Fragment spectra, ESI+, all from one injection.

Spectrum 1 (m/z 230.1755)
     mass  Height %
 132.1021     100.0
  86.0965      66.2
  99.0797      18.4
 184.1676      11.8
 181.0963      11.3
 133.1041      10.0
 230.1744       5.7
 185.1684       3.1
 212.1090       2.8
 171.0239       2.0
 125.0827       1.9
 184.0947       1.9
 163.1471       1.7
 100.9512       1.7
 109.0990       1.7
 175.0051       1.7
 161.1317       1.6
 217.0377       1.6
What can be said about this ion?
Likely formula C12H23NO3 ([M+H]+, ion C12H24NO3+). Likely class: Carboxylic acids and derivatives. Retention time: 3.2 min.
Assigned peaks: 86.0965 C5H12N+ loss of C7H12O3; 99.0797 C6H11O+ loss of C6H13NO2; 132.1021 C6H14NO2+ loss of C6H10O; 230.1744 C12H24NO3+ precursor

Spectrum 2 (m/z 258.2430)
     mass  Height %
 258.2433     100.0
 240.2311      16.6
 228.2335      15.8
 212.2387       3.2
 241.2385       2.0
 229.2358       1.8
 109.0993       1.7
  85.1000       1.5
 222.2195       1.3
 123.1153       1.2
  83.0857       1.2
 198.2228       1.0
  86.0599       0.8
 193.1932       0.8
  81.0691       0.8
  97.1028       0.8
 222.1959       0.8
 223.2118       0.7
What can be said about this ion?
Likely formula C15H31NO2 ([M+H]+, ion C15H32NO2+). Retention time: 3.6 min.
Assigned peaks: 81.0691 C6H9+ loss of C9H23NO2; 83.0857 C6H11+ loss of C9H21NO2; 85.1000 C6H13+ loss of C9H19NO2; 86.0599 C4H8NO+ loss of C11H24O; 198.2228 C13H28N+ loss of C2H4O2; 228.2335 C14H30NO+ loss of CH2O; 240.2311 C15H30NO+ loss of H2O; 258.2433 C15H32NO2+ precursor

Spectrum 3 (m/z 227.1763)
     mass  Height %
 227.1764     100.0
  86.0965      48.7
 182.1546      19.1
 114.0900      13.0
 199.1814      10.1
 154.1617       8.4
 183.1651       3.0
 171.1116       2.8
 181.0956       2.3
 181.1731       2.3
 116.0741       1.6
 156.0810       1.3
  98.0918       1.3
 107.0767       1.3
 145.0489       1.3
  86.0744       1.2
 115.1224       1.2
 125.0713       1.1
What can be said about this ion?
Likely formula C12H22N2O2 ([M+H]+, ion C12H23N2O2+). Likely class: Carboxylic acids and derivatives. Retention time: 2.8 min.
Assigned peaks: 86.0965 C5H12N+ loss of C7H11NO2; 114.0900 C6H12NO+ loss of C6H11NO; 171.1116 C8H15N2O2+ loss of C4H8; 182.1546 C11H20NO+ loss of CH3NO; 199.1814 C11H23N2O+ loss of CO; 227.1764 C12H23N2O2+ precursor
Chance of each structure for C12H22N2O2 [M+H]+: Cyclo(L-leucyl-leucyl), CC(C)CC1NC(=O)C(CC(C)C)NC1=O, p=0.51; Cyclo-(Leu-Ile), CCC(C)C1N=C(O)C(CC(C)C)N=C1O, p=0.04; other, p=0.45

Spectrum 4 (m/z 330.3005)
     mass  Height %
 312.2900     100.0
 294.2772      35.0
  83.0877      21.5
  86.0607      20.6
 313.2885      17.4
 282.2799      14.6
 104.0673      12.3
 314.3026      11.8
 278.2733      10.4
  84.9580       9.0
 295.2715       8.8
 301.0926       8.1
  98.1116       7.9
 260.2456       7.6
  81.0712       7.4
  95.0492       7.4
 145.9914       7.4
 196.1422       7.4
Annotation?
The ion is C19H40NO3+. Retention time: 4.1 min.
Assigned peaks: 86.0607 C4H8NO+; 95.0492 C6H7O+; 282.2799 C18H36NO+ loss of CH4O2; 294.2772 C19H36NO+ loss of 2 H2O; 312.2900 C19H38NO2+ loss of H2O

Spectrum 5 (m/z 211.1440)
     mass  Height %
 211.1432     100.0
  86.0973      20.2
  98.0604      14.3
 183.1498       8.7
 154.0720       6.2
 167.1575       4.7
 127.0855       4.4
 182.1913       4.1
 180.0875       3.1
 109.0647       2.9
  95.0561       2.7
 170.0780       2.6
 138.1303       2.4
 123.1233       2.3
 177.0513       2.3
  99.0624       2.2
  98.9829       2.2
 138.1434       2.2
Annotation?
The ion is C11H19N2O2+. Likely class: Carboxylic acids and derivatives. Retention time: 3.6 min.
Assigned peaks: 86.0973 C5H12N+ loss of C6H7NO2; 98.0604 C5H8NO+ loss of C6H11NO; 109.0647 C7H9O+ loss of C4H10N2O; 127.0855 C6H11N2O+ loss of C5H8O; 183.1498 C10H19N2O+ loss of CO; 211.1432 C11H19N2O2+ precursor
Chance of each structure for C11H18N2O2 [M+H]+: Cyclo(proline-leucine), CC(C)CC1NC(=O)C2CCCN2C1=O, p=0.19; other, p=0.81

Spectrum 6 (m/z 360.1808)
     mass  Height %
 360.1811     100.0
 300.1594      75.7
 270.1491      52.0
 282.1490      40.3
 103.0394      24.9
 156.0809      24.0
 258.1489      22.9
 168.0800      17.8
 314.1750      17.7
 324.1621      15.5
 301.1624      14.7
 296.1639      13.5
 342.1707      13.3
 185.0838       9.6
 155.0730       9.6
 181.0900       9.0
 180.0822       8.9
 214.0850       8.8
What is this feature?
Likely formula C20H25NO5 ([M+H]+, ion C20H26NO5+). Retention time: 3.2 min.
Assigned peaks: 103.0394 C4H7O3+; 155.0730 C11H9N+•; 156.0809 C11H10N+; 168.0800 C12H10N+ loss of C8H16O5; 185.0838 C12H11NO+•; 214.0850 C13H12NO2+ loss of C7H14O3; 258.1489 C16H20NO2+ loss of C4H6O3; 270.1491 C17H20NO2+ loss of C3H6O3; 282.1490 C18H20NO2+ loss of C2H6O3; 296.1639 C19H22NO2+ loss of CH2O2 + H2O; 300.1594 C18H22NO3+ loss of C2H4O2; 314.1750 C19H24NO3+ loss of CH2O2; 342.1707 C20H24NO4+ loss of H2O; 360.1811 C20H26NO5+ precursor

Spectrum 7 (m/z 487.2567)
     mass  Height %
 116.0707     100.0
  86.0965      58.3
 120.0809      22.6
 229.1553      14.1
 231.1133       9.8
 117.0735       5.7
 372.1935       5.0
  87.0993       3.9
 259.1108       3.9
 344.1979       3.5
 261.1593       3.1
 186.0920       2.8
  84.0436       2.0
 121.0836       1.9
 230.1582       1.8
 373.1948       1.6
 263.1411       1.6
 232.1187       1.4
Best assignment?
Likely formula C25H34N4O6 ([M+H]+, ion C25H35N4O6+). Likely class: Polypeptides. Retention time: 2.8 min.
Assigned peaks: 86.0965 C5H12N+; 116.0707 C5H10NO2+; 120.0809 C8H10N+; 229.1553 C11H21N2O3+; 231.1133 C13H15N2O2+
Chance of each structure for C25H34N4O6 [M+H]+: CC(C)CC(NC(=O)C(Cc1ccccc1)NC(=O)C1CCC(=O)N1)C(=O)N1CCCC1C(=O)O (in silico), p=0.09; CCC(C)C(NC(=O)C(Cc1ccccc1)NC(=O)C1CCC(=O)N1)C(=O)N1CCCC1C(=O)O (in silico), p=0.05; other, p=0.86

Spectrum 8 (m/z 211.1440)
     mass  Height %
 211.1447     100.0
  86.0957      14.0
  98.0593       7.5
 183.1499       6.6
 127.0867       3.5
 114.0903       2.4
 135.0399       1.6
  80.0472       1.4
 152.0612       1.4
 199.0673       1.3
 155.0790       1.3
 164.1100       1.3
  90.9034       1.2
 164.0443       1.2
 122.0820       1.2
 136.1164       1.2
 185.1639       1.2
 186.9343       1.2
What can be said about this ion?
The ion is C11H19N2O2+. Retention time: 3.7 min.
Assigned peaks: 86.0957 C5H12N+ loss of C6H7NO2; 98.0593 C5H8NO+ loss of C6H11NO; 114.0903 C6H12NO+ loss of C5H7NO; 127.0867 C6H11N2O+ loss of C5H8O; 183.1499 C10H19N2O+ loss of CO; 211.1447 C11H19N2O2+ precursor
Chance of each structure for C11H18N2O2 [M+H]+: Cyclo(proline-leucine), CC(C)CC1NC(=O)C2CCCN2C1=O, p=0.13; other, p=0.87

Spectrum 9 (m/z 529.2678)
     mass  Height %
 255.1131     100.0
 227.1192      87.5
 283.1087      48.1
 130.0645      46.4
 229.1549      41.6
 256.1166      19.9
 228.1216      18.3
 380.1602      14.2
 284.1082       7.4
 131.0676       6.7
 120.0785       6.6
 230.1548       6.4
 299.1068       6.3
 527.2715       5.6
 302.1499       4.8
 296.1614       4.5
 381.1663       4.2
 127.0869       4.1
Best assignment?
Unknown. Retention time: 3.0 min.

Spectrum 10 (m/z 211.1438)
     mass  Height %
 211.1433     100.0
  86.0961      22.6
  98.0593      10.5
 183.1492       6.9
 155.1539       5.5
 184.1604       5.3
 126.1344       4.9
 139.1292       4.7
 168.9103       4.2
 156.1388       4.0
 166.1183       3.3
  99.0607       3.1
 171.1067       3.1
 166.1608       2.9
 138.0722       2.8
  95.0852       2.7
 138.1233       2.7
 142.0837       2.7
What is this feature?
The ion is C11H19N2O2+. Likely class: Carboxylic acids and derivatives. Retention time: 4.8 min.
Assigned peaks: 86.0961 C5H12N+ loss of C6H7NO2; 95.0852 C7H11+ loss of C4H8N2O2; 98.0593 C5H8NO+ loss of C6H11NO; 155.1539 C9H19N2+ loss of C2O2; 156.1388 C9H18NO+ loss of C2HNO; 183.1492 C10H19N2O+ loss of CO; 211.1433 C11H19N2O2+ precursor
Chance of each structure for C11H18N2O2 [M+H]+: Cyclo(proline-leucine), CC(C)CC1NC(=O)C2CCCN2C1=O, p=0.11; CCCCC1NC(=O)C2CCCN2C1=O, p=0.04; other, p=0.85

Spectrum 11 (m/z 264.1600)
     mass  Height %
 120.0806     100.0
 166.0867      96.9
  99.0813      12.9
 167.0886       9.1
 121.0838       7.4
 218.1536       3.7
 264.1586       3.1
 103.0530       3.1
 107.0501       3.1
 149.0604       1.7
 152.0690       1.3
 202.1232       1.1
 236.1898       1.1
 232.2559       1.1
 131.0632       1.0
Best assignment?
Putatively Phe-C6:0 (C15H21NO3, [M+H]+): CCCCCC(=O)NC(Cc1ccccc1)C(=O)O. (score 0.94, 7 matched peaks). Retention time: 3.3 min.
Assigned peaks: 99.0813 C6H11O+ (piece *C(=O)CCCCC); 103.0530 C8H7+ loss of C7H15NO3; 120.0806 C8H10N+ phenylalanine immonium; 149.0604 C9H9O2+ (piece *C(Cc1ccccc1)C(=O)O); 166.0867 C9H12NO2+ (piece *NC(Cc1ccccc1)C(=O)O); 218.1536 C14H20NO+ loss of CH2O2; 264.1586 C15H22NO3+ precursor

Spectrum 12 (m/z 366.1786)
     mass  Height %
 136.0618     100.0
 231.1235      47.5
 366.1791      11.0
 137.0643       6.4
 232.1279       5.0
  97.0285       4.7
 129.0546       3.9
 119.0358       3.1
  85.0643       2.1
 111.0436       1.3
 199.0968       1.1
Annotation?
Likely formula C16H23N5O5 ([M+H]+, ion C16H24N5O5+). Retention time: 2.8 min.
Assigned peaks: 97.0285 C5H5O2+; 136.0618 C5H6N5+; 366.1791 C16H24N5O5+ precursor

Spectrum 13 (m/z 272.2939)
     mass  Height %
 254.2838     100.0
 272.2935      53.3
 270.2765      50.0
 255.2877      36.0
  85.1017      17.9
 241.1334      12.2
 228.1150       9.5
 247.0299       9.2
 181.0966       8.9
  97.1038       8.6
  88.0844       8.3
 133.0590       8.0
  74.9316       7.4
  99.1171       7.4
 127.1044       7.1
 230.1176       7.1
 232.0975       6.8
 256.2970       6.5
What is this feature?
Likely formula C17H37NO ([M+H]+, ion C17H38NO+). Retention time: 4.2 min.
Assigned peaks: 85.1017 C6H13+ loss of C11H25NO; 99.1171 C7H15+ loss of C10H23NO; 254.2838 C17H36N+ loss of H2O; 272.2935 C17H38NO+ precursor
Chance of each structure for C17H37NO [M+H]+: 1-desoxymethylsphinganine (m17:0), CCCCCCCCCCCCCCCC(O)CN, p=0.14; other, p=0.86

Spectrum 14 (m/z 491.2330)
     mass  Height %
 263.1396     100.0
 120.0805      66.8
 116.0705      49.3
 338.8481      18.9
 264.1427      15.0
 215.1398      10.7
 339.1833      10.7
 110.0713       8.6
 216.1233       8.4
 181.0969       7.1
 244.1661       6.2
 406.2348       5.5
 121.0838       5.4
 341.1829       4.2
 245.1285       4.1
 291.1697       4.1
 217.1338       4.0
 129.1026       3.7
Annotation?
Likely formula C24H34N4O5S ([M+H]+, ion C24H35N4O5S+). Likely class: Polypeptides. Retention time: 2.2 min.
Assigned peaks: 110.0713 C5H8N3+; 116.0705 C5H10NO2+; 120.0805 C8H10N+; 181.0969 C9H13N2O2+; 215.1398 C10H19N2O3+; 216.1233 C10H18NO4+; 217.1338 C13H17N2O+; 244.1661 C11H22N3O3+; 245.1285 C14H17N2O2+; 263.1396 C14H19N2O3+; 291.1697 C16H23N2O3+; 406.2348 C21H32N3O5+ loss of C3H3NS
Chance of each structure for C24H34N4O5S [M+H]+: CSCCC(NC(=O)C1CCCN1)C(=O)NC(Cc1ccccc1)C(=O)N1CCCC1C(=O)O (in silico), p=0.15; other, p=0.85

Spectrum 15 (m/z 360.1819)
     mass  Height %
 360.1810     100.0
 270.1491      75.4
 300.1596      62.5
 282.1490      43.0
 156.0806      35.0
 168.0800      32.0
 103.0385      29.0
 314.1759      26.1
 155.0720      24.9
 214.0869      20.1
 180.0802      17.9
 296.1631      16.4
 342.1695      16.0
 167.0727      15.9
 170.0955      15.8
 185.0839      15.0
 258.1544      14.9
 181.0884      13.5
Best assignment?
Likely formula C20H25NO5 ([M+H]+, ion C20H26NO5+). Retention time: 3.2 min.
Assigned peaks: 103.0385 C4H7O3+; 155.0720 C11H9N+•; 156.0806 C11H10N+; 167.0727 C12H9N+•; 168.0800 C12H10N+ loss of C8H16O5; 170.0955 C12H12N+ loss of C8H14O5; 180.0802 C13H10N+ loss of C7H16O5; 181.0884 C13H11N+•; 185.0839 C12H11NO+•; 214.0869 C13H12NO2+ loss of C7H14O3; 270.1491 C17H20NO2+ loss of C3H6O3; 282.1490 C18H20NO2+ loss of C2H6O3; 296.1631 C19H22NO2+ loss of CH2O2 + H2O; 300.1596 C18H22NO3+ loss of C2H4O2; 314.1759 C19H24NO3+ loss of CH2O2; 342.1695 C20H24NO4+ loss of H2O; 360.1810 C20H26NO5+ precursor

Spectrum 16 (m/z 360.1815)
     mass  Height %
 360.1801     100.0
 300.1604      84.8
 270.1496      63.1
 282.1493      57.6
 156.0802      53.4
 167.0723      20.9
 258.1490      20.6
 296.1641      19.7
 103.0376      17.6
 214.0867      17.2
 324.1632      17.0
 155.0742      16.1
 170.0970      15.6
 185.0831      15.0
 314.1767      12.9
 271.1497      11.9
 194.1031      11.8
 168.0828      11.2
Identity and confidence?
Likely formula C20H25NO5 ([M+H]+, ion C20H26NO5+). Retention time: 3.2 min.
Assigned peaks: 103.0376 C4H7O3+; 156.0802 C11H10N+; 167.0723 C12H9N+•; 170.0970 C12H12N+ loss of C8H14O5; 185.0831 C12H11NO+•; 194.1031 C7H16NO5+ loss of C13H10; 214.0867 C13H12NO2+ loss of C7H14O3; 258.1490 C16H20NO2+ loss of C4H6O3; 270.1496 C17H20NO2+ loss of C3H6O3; 282.1493 C18H20NO2+ loss of C2H6O3; 296.1641 C19H22NO2+ loss of CH2O2 + H2O; 300.1604 C18H22NO3+ loss of C2H4O2; 314.1767 C19H24NO3+ loss of CH2O2; 360.1801 C20H26NO5+ precursor

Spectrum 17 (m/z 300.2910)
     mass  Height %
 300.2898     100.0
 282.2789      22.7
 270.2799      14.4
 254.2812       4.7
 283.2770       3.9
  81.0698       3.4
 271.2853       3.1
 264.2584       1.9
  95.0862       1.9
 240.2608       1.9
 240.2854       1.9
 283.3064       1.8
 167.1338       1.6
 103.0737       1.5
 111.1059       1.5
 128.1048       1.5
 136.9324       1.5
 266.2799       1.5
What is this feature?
The ion is C18H38NO2+. Retention time: 4.4 min.
Assigned peaks: 81.0698 C6H9+; 95.0862 C7H11+; 270.2799 C17H36NO+ loss of CH2O; 282.2789 C18H36NO+ loss of H2O; 300.2898 C18H38NO2+ precursor

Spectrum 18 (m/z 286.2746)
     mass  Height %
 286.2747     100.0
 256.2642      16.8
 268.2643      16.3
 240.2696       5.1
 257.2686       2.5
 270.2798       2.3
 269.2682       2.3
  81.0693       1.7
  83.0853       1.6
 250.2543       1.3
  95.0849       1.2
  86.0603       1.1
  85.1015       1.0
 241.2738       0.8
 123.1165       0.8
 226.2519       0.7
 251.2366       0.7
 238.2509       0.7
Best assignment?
Likely formula C17H35NO2 ([M+H]+, ion C17H36NO2+). Retention time: 4.0 min.
Assigned peaks: 81.0693 C6H9+; 83.0853 C6H11+; 85.1015 C6H13+; 86.0603 C4H8NO+; 95.0849 C7H11+ loss of C10H25NO2; 123.1165 C9H15+ loss of C8H21NO2; 226.2519 C15H32N+ loss of C2H4O2; 240.2696 C16H34N+ loss of CH2O2; 250.2543 C17H32N+ loss of 2 H2O; 251.2366 C17H31O+ loss of H2O + NH3; 256.2642 C16H34NO+ loss of CH2O; 268.2643 C17H34NO+ loss of H2O; 286.2747 C17H36NO2+ precursor
Chance of each structure for C17H35NO2 [M+H]+: 3-dehydro-15-methylhexadecasphinganine, CC(C)CCCCCCCCCCCC(=O)C(N)CO, p=0.16; 2-amino-1-hydroxyheptadecan-3-one, CCCCCCCCCCCCCCC(=O)C(N)CO, p=0.07; other, p=0.77

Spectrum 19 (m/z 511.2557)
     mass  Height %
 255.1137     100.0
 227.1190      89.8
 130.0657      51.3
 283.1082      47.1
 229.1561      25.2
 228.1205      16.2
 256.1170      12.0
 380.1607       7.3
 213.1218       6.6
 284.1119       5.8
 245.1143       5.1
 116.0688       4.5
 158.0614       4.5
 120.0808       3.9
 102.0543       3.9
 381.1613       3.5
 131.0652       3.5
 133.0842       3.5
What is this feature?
Likely formula C27H34N4O6 ([M+H]+, ion C27H35N4O6+). Retention time: 3.0 min.
Assigned peaks: 130.0657 C9H8N+; 213.1218 C10H17N2O3+; 227.1190 C14H15N2O+; 229.1561 C11H21N2O3+; 245.1143 C10H17N2O5+; 255.1137 C15H15N2O2+; 283.1082 C16H15N2O3+; 380.1607 C21H22N3O4+ loss of C6H13NO2

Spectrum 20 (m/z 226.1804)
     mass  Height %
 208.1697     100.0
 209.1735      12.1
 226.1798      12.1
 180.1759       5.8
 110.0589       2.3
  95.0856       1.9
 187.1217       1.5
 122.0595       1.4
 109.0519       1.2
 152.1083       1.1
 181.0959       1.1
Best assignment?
Likely formula C13H23NO2 ([M+H]+, ion C13H24NO2+). Retention time: 3.3 min.
Assigned peaks: 208.1697 C13H22NO+ loss of H2O; 226.1798 C13H24NO2+ precursor

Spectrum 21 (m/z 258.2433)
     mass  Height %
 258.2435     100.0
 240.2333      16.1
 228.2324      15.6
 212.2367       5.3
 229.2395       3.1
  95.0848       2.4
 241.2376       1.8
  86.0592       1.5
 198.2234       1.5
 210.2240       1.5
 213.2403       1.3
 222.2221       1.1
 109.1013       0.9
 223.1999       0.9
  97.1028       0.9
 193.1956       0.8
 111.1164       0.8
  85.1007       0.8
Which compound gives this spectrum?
Likely formula C15H31NO2 ([M+H]+, ion C15H32NO2+). Retention time: 3.5 min.
Assigned peaks: 85.1007 C6H13+ loss of C9H19NO2; 86.0592 C4H8NO+ loss of C11H24O; 95.0848 C7H11+ loss of C8H21NO2; 109.1013 C8H13+ loss of C7H19NO2; 111.1164 C8H15+ loss of C7H17NO2; 193.1956 C14H25+ loss of CH7NO2; 212.2367 C14H30N+ loss of CH2O2; 222.2221 C15H28N+ loss of 2 H2O; 228.2324 C14H30NO+ loss of CH2O; 240.2333 C15H30NO+ loss of H2O; 258.2435 C15H32NO2+ precursor

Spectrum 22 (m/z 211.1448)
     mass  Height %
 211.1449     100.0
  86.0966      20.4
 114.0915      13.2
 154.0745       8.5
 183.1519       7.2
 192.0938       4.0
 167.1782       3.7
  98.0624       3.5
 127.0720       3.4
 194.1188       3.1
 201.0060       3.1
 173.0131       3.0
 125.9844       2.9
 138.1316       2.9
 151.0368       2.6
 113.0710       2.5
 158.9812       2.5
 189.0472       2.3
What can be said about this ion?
Cyclo(proline-leucine), CC(C)CC1NC(=O)C2CCCN2C1=O or a close isomer (C11H18N2O2, [M+H]+). Likely class: Carboxylic acids and derivatives. Retention time: 4.9 min.
Assigned peaks: 86.0966 C5H12N+ loss of C6H7NO2; 113.0710 C5H9N2O+ loss of C6H10O; 114.0915 C6H12NO+ loss of C5H7NO; 154.0745 C7H10N2O2+•; 211.1449 C11H19N2O2+ precursor
Chance of each structure for C11H18N2O2 [M+H]+: Cyclo(proline-leucine), CC(C)CC1NC(=O)C2CCCN2C1=O, p=0.43; CCCCC1NC(=O)C2CCCN2C1=O, p=0.07; other, p=0.50

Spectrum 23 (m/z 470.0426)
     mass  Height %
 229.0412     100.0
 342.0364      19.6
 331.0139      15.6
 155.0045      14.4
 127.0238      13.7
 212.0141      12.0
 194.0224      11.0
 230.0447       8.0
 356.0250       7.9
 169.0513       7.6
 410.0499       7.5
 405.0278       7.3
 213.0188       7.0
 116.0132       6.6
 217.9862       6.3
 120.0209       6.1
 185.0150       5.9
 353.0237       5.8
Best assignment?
Unassigned. Retention time: 2.6 min.

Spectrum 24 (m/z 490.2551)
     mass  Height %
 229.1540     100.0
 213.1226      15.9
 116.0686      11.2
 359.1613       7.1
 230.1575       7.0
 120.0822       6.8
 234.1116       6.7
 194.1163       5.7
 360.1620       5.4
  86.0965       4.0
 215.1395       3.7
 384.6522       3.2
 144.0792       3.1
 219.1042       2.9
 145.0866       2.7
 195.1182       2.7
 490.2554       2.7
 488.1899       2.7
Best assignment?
Unassigned. Retention time: 3.1 min.

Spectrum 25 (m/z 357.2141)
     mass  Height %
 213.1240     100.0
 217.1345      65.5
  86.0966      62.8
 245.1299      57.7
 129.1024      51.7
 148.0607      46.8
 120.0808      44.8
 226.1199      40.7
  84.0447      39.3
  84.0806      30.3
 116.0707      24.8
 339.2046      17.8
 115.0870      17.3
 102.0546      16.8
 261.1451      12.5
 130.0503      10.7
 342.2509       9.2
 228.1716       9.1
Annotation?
Likely formula C16H28N4O5 ([M+H]+, ion C16H29N4O5+). Retention time: 2.3 min.
Assigned peaks: 84.0447 C4H6NO+; 84.0806 C5H10N+; 86.0966 C5H12N+; 102.0546 C4H8NO2+; 115.0870 C5H11N2O+; 116.0707 C5H10NO2+; 120.0808 C8H10N+; 129.1024 C6H13N2O+; 130.0503 C5H8NO3+; 148.0607 C5H10NO4+; 213.1240 C10H17N2O3+ loss of C6H12N2O2; 217.1345 C13H17N2O+ loss of C3H12N2O4; 245.1299 C14H17N2O2+ loss of C2H12N2O3; 261.1451 C11H21N2O5+ loss of C5H8N2; 339.2046 C16H27N4O4+ loss of H2O

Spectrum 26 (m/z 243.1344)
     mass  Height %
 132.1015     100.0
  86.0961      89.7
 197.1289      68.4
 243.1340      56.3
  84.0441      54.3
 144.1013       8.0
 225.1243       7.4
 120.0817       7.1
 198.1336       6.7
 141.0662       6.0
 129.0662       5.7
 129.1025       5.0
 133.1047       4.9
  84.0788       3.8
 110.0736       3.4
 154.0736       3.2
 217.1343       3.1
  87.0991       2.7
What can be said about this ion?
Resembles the [M+H]+ spectrum of Pyroglutamylvaline (CC(C)C(NC(=O)C1CCC(=O)N1)C(=O)O, m/z 229.1183); the precursor differs by +CH2. (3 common, 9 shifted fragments) Ion C11H19N2O4+, neutral C11H18N2O4. Reads as one more CH2 (methylated form or homolog). The scaffold is a hypothesis. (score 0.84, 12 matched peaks). Retention time: 2.3 min.
Assigned peaks: 84.0441 C4H6NO+ loss of C7H13NO3; 86.0961 C5H12N+ loss of C6H7NO4; 129.0662 C5H9N2O2+ loss of C6H10O2; 132.1015 C6H14NO2+ loss of C5H5NO2; 197.1289 C10H17N2O2+ loss of CH2O2; 225.1243 C11H17N2O3+ loss of H2O; 243.1340 C11H19N2O4+ precursor

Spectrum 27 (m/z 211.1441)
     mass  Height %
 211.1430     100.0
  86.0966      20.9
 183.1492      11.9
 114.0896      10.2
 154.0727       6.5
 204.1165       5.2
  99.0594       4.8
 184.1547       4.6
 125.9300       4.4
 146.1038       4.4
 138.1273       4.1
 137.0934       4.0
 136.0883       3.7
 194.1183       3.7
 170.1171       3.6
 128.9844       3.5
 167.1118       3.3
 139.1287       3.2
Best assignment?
Cyclo(proline-leucine), CC(C)CC1NC(=O)C2CCCN2C1=O or a close isomer (C11H18N2O2, [M+H]+). Likely class: Carboxylic acids and derivatives. Retention time: 5.2 min.
Assigned peaks: 86.0966 C5H12N+ loss of C6H7NO2; 136.0883 C9H12O+•; 138.1273 C9H16N+ loss of C2H3NO2; 154.0727 C7H10N2O2+•; 170.1171 C9H16NO2+ loss of C2H3N; 183.1492 C10H19N2O+ loss of CO; 194.1183 C11H16NO2+ loss of NH3; 211.1430 C11H19N2O2+ precursor
Chance of each structure for C11H18N2O2 [M+H]+: Cyclo(proline-leucine), CC(C)CC1NC(=O)C2CCCN2C1=O, p=0.43; CCCCC1NC(=O)C2CCCN2C1=O, p=0.04; other, p=0.53

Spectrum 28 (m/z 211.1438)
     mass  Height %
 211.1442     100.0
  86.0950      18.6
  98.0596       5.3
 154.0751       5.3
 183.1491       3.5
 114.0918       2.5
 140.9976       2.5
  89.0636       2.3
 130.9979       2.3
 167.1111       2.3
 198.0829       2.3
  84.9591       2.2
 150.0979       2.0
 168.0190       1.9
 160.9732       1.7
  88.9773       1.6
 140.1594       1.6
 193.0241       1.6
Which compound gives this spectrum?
Likely formula C11H18N2O2 ([M+H]+, ion C11H19N2O2+). Likely class: Carboxylic acids and derivatives. Retention time: 5.0 min.
Assigned peaks: 86.0950 C5H12N+ loss of C6H7NO2; 98.0596 C5H8NO+ loss of C6H11NO; 114.0918 C6H12NO+ loss of C5H7NO; 183.1491 C10H19N2O+ loss of CO; 211.1442 C11H19N2O2+ precursor
Chance of each structure for C11H18N2O2 [M+H]+: Cyclo(proline-leucine), CC(C)CC1NC(=O)C2CCCN2C1=O, p=0.11; CCCCC1NC(=O)C2CCCN2C1=O, p=0.06; other, p=0.83

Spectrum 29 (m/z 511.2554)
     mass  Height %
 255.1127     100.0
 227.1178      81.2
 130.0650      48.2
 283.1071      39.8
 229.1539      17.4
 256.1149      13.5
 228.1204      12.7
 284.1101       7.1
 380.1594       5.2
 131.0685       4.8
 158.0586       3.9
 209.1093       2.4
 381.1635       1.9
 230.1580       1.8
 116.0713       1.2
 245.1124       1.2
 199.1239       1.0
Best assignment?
Likely formula C27H34N4O6 ([M+H]+, ion C27H35N4O6+). Retention time: 3.0 min.
Assigned peaks: 130.0650 C9H8N+; 227.1178 C14H15N2O+; 229.1539 C11H21N2O3+; 255.1127 C15H15N2O2+; 283.1071 C16H15N2O3+; 380.1594 C21H22N3O4+ loss of C6H13NO2

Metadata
Study organism: Homo sapiens
MS platform: maXis
Sample metadata: material: culture supernatant; setting: anaerobic; medium: tryptic soy broth; method: C18 reverse phase, positive ESI, maXis Impact HD; strain: Bacteroides salyersiae CL02T12C01; extract: SPE, 100% methanol elution
Study: HMP cultures full set
MassIVE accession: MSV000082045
